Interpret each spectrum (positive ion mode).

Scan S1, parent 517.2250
517.2245; 100 [C22H38NaO12+ (precursor)]
464.0084; 2
418.0690; 2
365.1044; 30 [C12H22NaO11+ loss of C10H16O]
363.0891; 6 [C12H20NaO11+ loss of C10H18O]
339.1770; 2 [C16H28NaO6+ loss of C6H10O6]
337.1631; 11 [C16H26NaO6+ loss of C6H12O6]
334.7433; 2
334.7201; 1
334.6832; 5
203.0519; 3 [C6H12NaO6+]
198.2486; 2
Annotation: The ion is C22H38NaO12+. Estimated probability 0.92. RT = 3.9 min

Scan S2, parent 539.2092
539.2090; 100 [C24H36NaO12+ (precursor)]
521.1988; 29 [C24H34NaO11+ loss of H2O]
495.2188; 39 [C23H36NaO10+ loss of CO2]
477.2083; 15 [C23H34NaO9+ loss of CH2O3]
453.2071; 5 [C21H34NaO9+ loss of C3H2O3]
435.1996; 2
385.1096; 87 [C15H22NaO10+ loss of C9H14O2]
361.2308; 2
341.1199; 64 [C14H22NaO8+ loss of C10H14O4]
299.1093; 9 [C12H20NaO7+]
291.1567; 2
273.1465; 2
177.0879; 5 [C9H14NaO2+]
137.0575; 2
Annotation: Likely formula C24H36O12 ([M+Na]+, ion C24H36NaO12+). Estimated probability 0.98. RT = 4.7 min

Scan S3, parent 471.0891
471.0891; 100 [C21H20NaO11+ (precursor)]
425.3363; 3
407.3290; 2
309.0365; 22 [C15H10NaO6+ loss of C6H10O5]
308.0285; 6 [C15H9NaO6+•]
220.1776; 1
206.1618; 1
205.1595; 3
202.1665; 1
201.1633; 2
185.0416; 11 [C6H10NaO5+]
119.0856; 1 [C9H11+]
95.0857; 1 [C7H11+]
83.0496; 1 [C5H7O+]
Annotation: Likely formula C21H20O11 ([M+Na]+, ion C21H20NaO11+). Estimated probability 0.90. RT = 4.8 min.
Ranked candidates for C21H20O11 [M+Na]+: 35% Kaempferol-3-O-glucoside, O=c1c(OC2OC(CO)C(O)C(O)C2O)c(-c2ccc(O)cc2)oc2cc(O)cc(O)c12 | 65% other

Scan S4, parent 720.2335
377.0859; 8 [C18H17O9+]
343.1016; 89 [C15H19O9+]
325.0920; 11 [C15H17O8+]
199.0600; 10 [C9H11O5+]
181.0496; 100 [C9H9O4+]
127.0388; 41 [C6H7O3+]
109.0285; 13 [C6H5O2+]
99.0441; 10 [C5H7O2+]
68.9534; 6
53.9655; 5
Annotation: Likely formula C30H38O19 ([M+NH4]+, ion C30H42NO19+). Class: Tannins. Estimated probability 0.98. RT = 4.1 min.
Ranked candidates for C30H38O19 [M+NH4]+: 10% COc1cc(C(=O)OCC2OC(OC3OC(COC(=O)c4cc(OC)c(O)c(OC)c4)C(O)C(O)C3O)C(O)C(O)C2O)cc(OC)c1O (in silico) | 90% other

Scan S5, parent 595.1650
541.1323; 31 [C27H25O12+ loss of 3 H2O]
481.1126; 34 [C25H21O10+ loss of C2H10O5]
457.1123; 100 [C23H21O10+ loss of C4H10O5]
439.1022; 46
427.1020; 58 [C22H19O9+ loss of C5H12O6]
421.0910; 49
409.0915; 64
403.0812; 29
391.0805; 30
379.0807; 72
355.0804; 34 [C19H15O7+]
349.0702; 23
337.0703; 38 [C19H13O6+]
325.0703; 65 [C18H13O6+]
Annotation: Vicenin 2, C27H30O15, [M+H]+, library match (level 2). SMILES O=c1cc(-c2ccc(O)cc2)oc2c(C3OC(CO)C(O)C(O)C3O)c(O)c(C3OC(CO)C(O)C(O)C3O)c(O)c12. Compound class: Phenylpropanoids and polyketides > Flavonoids. RT = 3.8 min

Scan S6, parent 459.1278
459.1262; 13 [C23H23O10+ (precursor)]
441.1161; 11 [C23H21O9+ loss of H2O]
423.1081; 13 [C23H19O8+ loss of 2 H2O]
393.0965; 31 [C22H17O7+ loss of CH6O3]
381.0952; 31 [C21H17O7+ loss of C2H6O3]
339.0777; 45
327.0855; 40 [C18H15O6+ loss of C5H8O4]
321.0593; 26 [C15H13O8+ loss of C8H10O2]
303.0491; 42 [C15H11O7+ loss of C8H12O3]
285.0381; 14 [C15H9O6+ loss of C8H14O4]
273.0376; 13
261.0389; 100 [C13H9O6+ loss of C10H14O4]
219.0284; 41 [C11H7O5+]
207.0281; 12 [C10H7O5+]
Annotation: The ion is C23H23O10+. Estimated probability 0.99. RT = 3.7 min

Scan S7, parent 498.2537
145.0493; 12 [C6H9O4+]
135.1167; 100 [C10H15+]
133.0493; 8 [C5H9O4+]
127.0388; 12 [C6H7O3+]
115.0391; 26 [C5H7O3+]
109.1015; 9 [C8H13+]
107.0857; 29 [C8H11+]
97.0288; 18 [C5H5O2+]
95.0859; 19 [C7H11+]
93.0702; 99 [C7H9+]
91.0546; 13 [C7H7+]
85.0288; 16 [C4H5O2+]
81.0704; 22 [C6H9+]
73.0290; 21 [C3H5O2+]
Annotation: Likely formula C21H36O12 ([M+NH4]+, ion C21H40NO12+). Estimated probability 0.99. RT = 4.4 min

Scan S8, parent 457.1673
457.1668; 60 [C19H30NaO11+ (precursor)]
425.1409; 100 [C18H26NaO10+ loss of CH4O]
413.1797; 2
381.1515; 3
289.0522; 15 [C9H14NaO9+ loss of C10H16O2]
287.0368; 50 [C9H12NaO9+ loss of C10H18O2]
271.0418; 10 [C9H12NaO8+ loss of C10H18O3]
245.0628; 2
243.0470; 10 [C8H12NaO7+]
182.0183; 3
177.0882; 1
153.0155; 3
141.0519; 6 [C5H10NaO3+]
127.0002; 2
Annotation: Likely formula C19H30O11 ([M+Na]+, ion C19H30NaO11+). Estimated probability 0.99. RT = 4.8 min

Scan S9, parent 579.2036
579.2038; 100 [C26H36NaO13+ (precursor)]
525.7094; 2
417.1532; 14
403.4199; 1
383.1310; 3 [C16H24NaO9+ loss of C10H12O4]
382.1224; 15 [C16H23NaO9+•]
220.0699; 4 [C10H13NaO4+•]
219.0620; 6 [C10H12NaO4+]
185.0409; 2 [C6H10NaO5+]
167.1824; 1
101.0441; 1
80.9508; 1
67.9041; 2
51.9615; 1
Annotation: Likely formula C26H36O13 ([M+Na]+, ion C26H36NaO13+). Class: Lignan glycosides. Estimated probability 0.96. RT = 4.1 min

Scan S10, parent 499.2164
499.2101; 18
251.1632; 5 [C15H23O3+]
233.1532; 100 [C15H21O2+]
215.1424; 3
177.0910; 6 [C11H13O2+]
159.0289; 3
137.0957; 5 [C9H13O+]
135.0802; 3
127.0388; 7 [C6H7O3+]
109.0288; 5 [C6H5O2+]
105.0187; 3
93.0700; 3
85.0289; 6 [C4H5O2+]
83.0496; 69 [C5H7O+]
Annotation: The ion is C24H35O11+. Estimated probability 0.94. RT = 4.7 min

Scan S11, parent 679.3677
517.3151; 100 [C30H45O7+ loss of C6H10O5]
499.3035; 15 [C30H43O6+ loss of C6H12O6]
481.2950; 9 [C30H41O5+ loss of C6H14O7]
471.3101; 30 [C29H43O5+]
463.2843; 4
453.2975; 7 [C29H41O4+]
435.2898; 6 [C29H39O3+]
249.1494; 4
231.1383; 8 [C15H19O2+]
213.1284; 3
203.1434; 3
185.1323; 4
159.1160; 4
119.0858; 4 [C9H11+]
Annotation: Likely formula C36H54O12 ([M+H]+, ion C36H55O12+). Estimated probability 0.95. RT = 4.4 min

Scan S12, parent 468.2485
468.2489; 100 [C26H34N3O5+ (precursor)]
451.2221; 27 [C26H31N2O5+ loss of NH3]
450.2380; 2
322.2117; 25 [C17H28N3O3+ loss of C9H6O2]
304.2018; 2 [C17H26N3O2+ loss of C9H8O3]
292.2015; 16 [C16H26N3O2+ loss of C10H8O3]
275.1744; 5 [C16H23N2O2+ loss of C10H11NO3]
248.1273; 9 [C14H18NO3+]
234.1125; 2 [C13H16NO3+]
221.1284; 2
204.1016; 53 [C12H14NO2+]
177.0544; 25 [C10H9O3+]
147.0438; 13 [C9H7O2+]
129.1385; 2
Annotation: The ion is C26H34N3O5+. Class: Cinnamic acids and derivatives. Estimated probability 1.00. RT = 4.4 min

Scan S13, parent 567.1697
405.1172; 67 [C20H21O9+ loss of C6H10O5]
387.1063; 42 [C20H19O8+ loss of C6H12O6]
369.0961; 63 [C20H17O7+ loss of C6H14O7]
351.0860; 16
339.0861; 45 [C19H15O6+]
315.0854; 25 [C17H15O6+]
297.0749; 11 [C17H13O5+]
285.0765; 26 [C16H13O5+]
273.0752; 18 [C15H13O5+]
267.0491; 49 [C12H11O7+]
249.0388; 100 [C12H9O6+]
231.0280; 13 [C12H7O5+]
219.0285; 38 [C11H7O5+]
195.0284; 37 [C9H7O5+]
Annotation: Likely formula C26H30O14 ([M+H]+, ion C26H31O14+). Class: Flavonoids. Estimated probability 0.92. RT = 4.2 min

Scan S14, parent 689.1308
689.1293; 100 [C29H30NaO18+ (precursor)]
645.1409; 33 [C28H30NaO16+ loss of CO2]
500.4085; 7
469.0424; 10 [C13H18NaO17+]
403.0841; 74 [C14H20NaO12+]
385.0739; 28 [C14H18NaO11+]
359.0944; 63 [C13H20NaO10+]
341.0833; 25 [C13H18NaO9+]
317.0832; 21 [C11H18NaO9+]
309.0367; 37 [C15H10NaO6+]
299.0752; 9 [C13H15O8+]
227.0518; 10 [C8H12NaO6+]
51.0273; 6
Annotation: Likely formula C29H30O18 ([M+Na]+, ion C29H30NaO18+). Class: Flavonoids. Estimated probability 0.97. RT = 4.6 min

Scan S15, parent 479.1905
303.0487; 19 [C15H11O7+ loss of C9H20O3]
255.1373; 13 [C17H19O2+]
243.1378; 11 [C16H19O2+]
241.1214; 11 [C16H17O2+]
231.1374; 100 [C15H19O2+]
189.0906; 56 [C12H13O2+]
175.0753; 74 [C11H11O2+]
151.0753; 9 [C9H11O2+]
145.0491; 9 [C6H9O4+]
137.0596; 19 [C8H9O2+]
127.0389; 34 [C6H7O3+]
109.0287; 12 [C6H5O2+]
97.0288; 9 [C5H5O2+]
85.0288; 30 [C4H5O2+]
Annotation: The ion is C24H31O10+. Estimated probability 0.93. RT = 4.5 min

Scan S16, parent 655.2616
344.1052; 100
343.1017; 85
338.0930; 15
337.0861; 16
326.0950; 9
325.0916; 8
199.0590; 5 [C9H11O5+]
182.0527; 28
181.0492; 72 [C9H9O4+]
128.0423; 9
127.0389; 33 [C6H7O3+]
115.0753; 8 [C6H11O2+]
109.0286; 13
99.0442; 5 [C5H7O2+]
Annotation: Formula C35H37F3N2O7 ([M+H]+), rings plus double bonds: 17. No structure assigned. RT = 4.2 min

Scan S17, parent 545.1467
545.1471; 100 [C21H30NaO15+ (precursor)]
488.0366; 1
422.9651; 2
417.9083; 2
383.0942; 62 [C15H20NaO10+ loss of C6H10O5]
365.0836; 69 [C15H18NaO9+ loss of C6H12O6]
334.7115; 2
334.6810; 2
296.3298; 1
280.9980; 1
203.0523; 7 [C6H12NaO6+]
95.0785; 1
50.9617; 1
Annotation: Likely formula C21H30O15 ([M+Na]+, ion C21H30NaO15+). Estimated probability 0.99. RT = 3.4 min

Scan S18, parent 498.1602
295.1013; 7 [C11H19O9+]
283.0807; 58 [C13H15O7+]
265.0702; 52 [C13H13O6+]
145.0496; 10 [C6H9O4+]
139.0387; 37 [C7H7O3+]
137.1321; 6 [C10H17+]
135.1165; 17 [C10H15+]
127.0389; 8 [C6H7O3+]
121.0284; 100 [C7H5O2+]
115.0391; 7 [C5H7O3+]
97.0288; 8 [C5H5O2+]
93.0702; 16 [C7H9+]
85.0289; 5 [C4H5O2+]
81.0702; 7 [C6H9+]
Annotation: Likely formula C22H24O12 ([M+NH4]+, ion C22H28NO12+). Estimated probability 0.93. RT = 4.3 min

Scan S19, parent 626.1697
533.7705; 2
434.7269; 1
303.0511; 2
301.0338; 100 [C15H9O7+]
273.0389; 15 [C14H9O6+]
187.0780; 1
147.0651; 2
129.0548; 8 [C6H9O3+]
101.1355; 1
85.0288; 11 [C4H5O2+]
71.0497; 7 [C4H7O+]
54.0554; 1
Annotation: Likely formula C27H28O16 ([M+NH4]+, ion C27H32NO16+). Estimated probability 0.96. RT = 4.4 min

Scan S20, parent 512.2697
371.1236; 40
339.0973; 26
163.0602; 19 [C6H11O5+]
153.1272; 100 [C10H17O+]
147.0647; 31 [C6H11O4+]
145.0496; 36 [C6H9O4+]
137.1325; 19 [C10H17+]
135.1166; 60 [C10H15+]
129.0544; 59 [C6H9O3+]
95.0859; 26 [C7H11+]
93.0704; 40 [C7H9+]
85.0289; 71 [C4H5O2+]
81.0705; 31 [C6H9+]
71.0498; 29 [C4H7O+]
Annotation: Likely formula C22H38O12 ([M+NH4]+, ion C22H42NO12+). Estimated probability 0.98. RT = 4.3 min

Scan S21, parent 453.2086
453.2086; 100 [C21H34NaO9+ (precursor)]
339.1411; 4 [C15H24NaO7+ loss of C6H10O2]
327.1408; 45 [C14H24NaO7+ loss of C7H10O2]
299.1096; 66 [C12H20NaO7+ loss of C9H14O2]
275.1617; 2
273.1454; 4 [C15H22NaO3+ loss of C6H12O6]
203.0520; 5 [C6H12NaO6+]
201.0367; 3 [C6H10NaO6+]
191.0674; 5 [C9H12NaO3+]
177.0884; 7 [C9H14NaO2+]
147.0774; 1
Annotation: Likely formula C21H34O9 ([M+Na]+, ion C21H34NaO9+). Estimated probability 0.98. RT = 4.5 min

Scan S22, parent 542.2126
524.2019; 12 [C27H30N3O8+ loss of H2O]
506.1884; 6
492.1766; 48 [C26H26N3O7+ loss of CH6O2]
464.1805; 31 [C25H26N3O6+ loss of C2H6O3]
446.1718; 10 [C25H24N3O5+ loss of C2H8O4]
371.1228; 23 [C19H19N2O6+ loss of C8H13NO3]
364.2536; 7
359.1233; 29 [C18H19N2O6+ loss of C9H13NO3]
339.0961; 24 [C18H15N2O5+]
327.0970; 19 [C17H15N2O5+]
301.1183; 6 [C16H17N2O4+]
283.1071; 6 [C16H15N2O3+]
166.0860; 100 [C9H12NO2+]
138.0912; 21 [C8H12NO+]
Annotation: Likely formula C27H31N3O9 ([M+H]+, ion C27H32N3O9+). Estimated probability 0.98. RT = 4.7 min

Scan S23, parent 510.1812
362.8624; 3
334.7167; 6
313.0912; 100 [C14H17O8+ loss of C6H15NO6]
295.0807; 21
169.0497; 7 [C8H9O4+]
159.9116; 3
151.0387; 40 [C8H7O3+]
145.0495; 3 [C6H9O4+]
127.0388; 52 [C6H7O3+]
121.0260; 2
109.0285; 12
99.0444; 9
Annotation: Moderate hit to 6-O-Vanilloylsucrose, COc1cc(C(=O)OCC2OC(OC3(CO)OC(CO)C(O)C3O)C(O)C(O)C2O)ccc1O; C20H28O14 as [M+NH4]+. The formula is firmer than the structure. RT = 3.4 min

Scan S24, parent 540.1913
343.1017; 100 [C15H19O9+ loss of C6H15NO6]
325.0912; 14
199.0598; 6 [C9H11O5+]
181.0492; 53 [C9H9O4+]
155.0702; 2 [C8H11O3+]
145.0493; 3 [C6H9O4+]
127.0389; 44 [C6H7O3+]
109.0286; 13 [C6H5O2+]
99.0443; 8 [C5H7O2+]
97.0289; 1 [C5H5O2+]
85.0289; 1 [C4H5O2+]
81.0338; 1 [C5H5O+]
69.0342; 2 [C4H5O+]
Annotation: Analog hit: 6-O-Vanilloylsucrose | COc1cc(C(=O)OCC2OC(OC3(CO)OC(CO)C(O)C3O)C(O)C(O)C2O)ccc1O | [M+NH4]+ | delta +30.0106 | +CH2O. That gives C21H30O15 ([M+NH4]+). Treat the relationship as a lead only. RT = 3.5 min

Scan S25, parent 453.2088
453.2082; 100 [C21H34NaO9+ (precursor)]
435.3326; 1
365.0835; 2
327.1408; 50 [C14H24NaO7+ loss of C7H10O2]
311.1097; 15 [C13H20NaO7+ loss of C8H14O2]
311.0755; 1
299.1093; 2 [C12H20NaO7+ loss of C9H14O2]
275.1622; 3 [C15H24NaO3+ loss of C6H10O6]
273.1449; 4 [C15H22NaO3+ loss of C6H12O6]
203.0523; 19 [C6H12NaO6+]
201.0370; 4 [C6H10NaO6+]
191.0679; 5 [C9H12NaO3+]
165.0884; 30 [C8H14NaO2+]
147.0788; 1
Annotation: Likely formula C21H34O9 ([M+Na]+, ion C21H34NaO9+). Class: Prenol lipids. Estimated probability 0.99. RT = 4.1 min

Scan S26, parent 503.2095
503.2070; 80 [C21H36NaO12+ (precursor)]
485.2004; 14 [C21H34NaO11+ loss of H2O]
471.1830; 100 [C20H32NaO11+ loss of CH4O]
445.1683; 3
431.1511; 11 [C17H28NaO11+ loss of C4H8O]
403.1562; 4 [C16H28NaO10+ loss of C5H8O2]
335.0946; 13 [C11H20NaO10+ loss of C10H16O2]
333.0790; 46 [C11H18NaO10+ loss of C10H18O2]
317.0835; 17 [C11H18NaO9+ loss of C10H18O3]
289.0878; 7 [C10H18NaO8+]
227.0516; 3
171.0257; 9 [C5H8NaO5+]
141.0516; 8 [C5H10NaO3+]
137.0592; 5 [C8H9O2+]
Annotation: Likely formula C21H36O12 ([M+Na]+, ion C21H36NaO12+). Estimated probability 0.98. RT = 4.4 min

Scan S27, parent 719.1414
719.1407; 61 [C30H32NaO19+ (precursor)]
675.1512; 72 [C29H32NaO17+ loss of CO2]
633.1437; 7
469.1303; 7 [C19H26NaO12+]
433.0938; 53 [C15H22NaO13+]
415.0849; 10
389.1047; 100 [C14H22NaO11+]
371.1635; 7 [C25H23O3+]
371.0952; 18
347.0932; 25 [C12H20NaO10+]
329.0828; 17 [C12H18NaO9+]
309.0358; 44 [C15H10NaO6+]
308.0291; 10
185.0413; 9 [C6H10NaO5+]
Annotation: Likely formula C30H32O19 ([M+Na]+, ion C30H32NaO19+). Class: Flavonoids. Estimated probability 0.97. RT = 4.4 min

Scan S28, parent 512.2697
386.1012; 3
326.0441; 6
325.1133; 7 [C12H21O10+ loss of C10H21NO2]
163.0598; 10 [C6H11O5+]
153.1277; 7 [C10H17O+]
145.0492; 24 [C6H9O4+]
137.1320; 6 [C10H17+]
135.1167; 100 [C10H15+]
127.0386; 8 [C6H7O3+]
107.0858; 8 [C8H11+]
97.0285; 3
93.0703; 9 [C7H9+]
85.0288; 20 [C4H5O2+]
83.0859; 4 [C6H11+]
Annotation: Likely formula C22H38O12 ([M+NH4]+, ion C22H42NO12+). Class: Prenol lipids. Estimated probability 0.97. RT = 3.9 min

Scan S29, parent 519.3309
519.3304; 100 [C30H47O7+ (precursor)]
501.3209; 8 [C30H45O6+ loss of H2O]
483.3121; 13 [C30H43O5+ loss of 2 H2O]
473.3242; 25 [C29H45O5+ loss of CH2O2]
465.2993; 9 [C30H41O4+ loss of 3 H2O]
455.3173; 6 [C29H43O4+ loss of CH2O2 + H2O]
299.0612; 10
267.1582; 7 [C15H23O4+]
249.1479; 8 [C15H21O3+]
233.1538; 10 [C15H21O2+]
205.1589; 8 [C14H21O+]
203.1428; 6 [C14H19O+]
187.1472; 16 [C14H19+]
185.1322; 6 [C14H17+]
Annotation: Likely formula C30H46O7 ([M+H]+, ion C30H47O7+). Estimated probability 0.92. RT = 4.5 min.
Ranked candidates for C30H46O7 [M+H]+: 7% Corosin, CC1CCC2(C(=O)O)CCC3(C)C(=CCC4C5(C)CC(O)C(O)C(C)(C(=O)O)C5CCC43C)C2C1(C)O | 4% CC1(C)CCC2(C(=O)O)CCC3(C)C(=CCC4C5(C)CC(O)C(O)C(C)(C(=O)O)C5CCC43C)C2C1O | 4% Presenegenin, CC1(C)CCC2(C(=O)O)CCC3(CO)C(=CCC4C5(C)CC(O)C(O)C(C)(C(=O)O)C5CCC43C)C2C1 | 3% CC1(C)CCC2(C(=O)O)CCC3(C)C(=CC(=O)C4C5(C)CC(O)C(O)C(C)(CO)C5CCC43C)C2C1O | 82% other

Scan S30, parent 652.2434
343.1016; 100 [C15H19O9+]
325.0911; 8 [C15H17O8+]
275.1121; 2
239.0912; 1
199.0597; 3
181.0492; 54 [C9H9O4+]
145.0491; 2
127.0389; 19 [C6H7O3+]
113.0598; 6 [C6H9O2+]
109.0285; 7 [C6H5O2+]
99.0443; 3
Annotation: Likely formula C27H38O17 ([M+NH4]+, ion C27H42NO17+). Estimated probability 0.96. RT = 4.2 min

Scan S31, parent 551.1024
303.0492; 100 [C15H11O7+]
231.0493; 2 [C9H11O7+]
159.0284; 6 [C6H7O5+]
147.0285; 1 [C5H7O5+]
145.0492; 4 [C6H9O4+]
127.0389; 13 [C6H7O3+]
109.0285; 6 [C6H5O2+]
105.0183; 4 [C3H5O4+]
99.0443; 2 [C5H7O2+]
97.0286; 3 [C5H5O2+]
87.0080; 2 [C3H3O3+]
85.0288; 11 [C4H5O2+]
81.0339; 2 [C5H5O+]
69.0340; 2 [C4H5O+]
Annotation: [M+H]+, C24H22O15, O=C(O)CC(=O)OCC1OC(Oc2c(-c3ccc(O)c(O)c3)oc3cc(O)cc(O)c3c2=O)C(O)C(O)C1O, Quercetin 3-O-malonylglucoside [level 2] No standard was run, so an isomer is possible. RT = 4.7 min

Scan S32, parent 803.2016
339.1057; 6 [C16H19O8+]
321.0961; 10 [C16H17O7+]
303.0492; 36 [C15H11O7+]
195.0656; 2
177.0543; 100 [C10H9O3+]
145.0277; 4 [C9H5O2+]
127.0389; 1
109.0284; 1
85.0287; 2
Annotation: The ion is C37H39O20+. Class: Flavonoids. Estimated probability 0.99. RT = 4.7 min

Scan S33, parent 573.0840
573.0840; 100 [C24H22NaO15+ (precursor)]
555.0765; 1 [C24H20NaO14+ loss of H2O]
529.1744; 1
529.0945; 26 [C23H22NaO13+ loss of CO2]
487.0828; 9 [C21H20NaO12+ loss of C3H2O3]
325.0312; 36 [C15H10NaO7+]
324.0234; 9 [C15H9NaO7+•]
271.0419; 21 [C9H12NaO8+]
255.0748; 1
227.0523; 10 [C8H12NaO6+]
185.0413; 2 [C6H10NaO5+]
167.0308; 2 [C6H8NaO4+]
127.0002; 1 [C3H4NaO4+]
126.9616; 1
Annotation: C24H22O15, [M+Na]+: Quercetin 3-O-malonylglucoside or an isomer (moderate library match). c1(O)ccc(-c2oc3cc(O)cc(O)c3c(=O)c2OC2OC(COC(=O)CC(=O)O)C(O)C(O)C2O)cc1O. RT = 4.7 min

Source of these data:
Source: Thymus praecox
Instrument: Orbitrap Fusion
Study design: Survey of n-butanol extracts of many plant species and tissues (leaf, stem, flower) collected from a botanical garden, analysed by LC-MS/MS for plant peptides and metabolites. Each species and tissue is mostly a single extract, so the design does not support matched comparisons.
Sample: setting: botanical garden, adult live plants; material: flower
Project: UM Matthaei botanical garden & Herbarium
Tags: Plant peptides
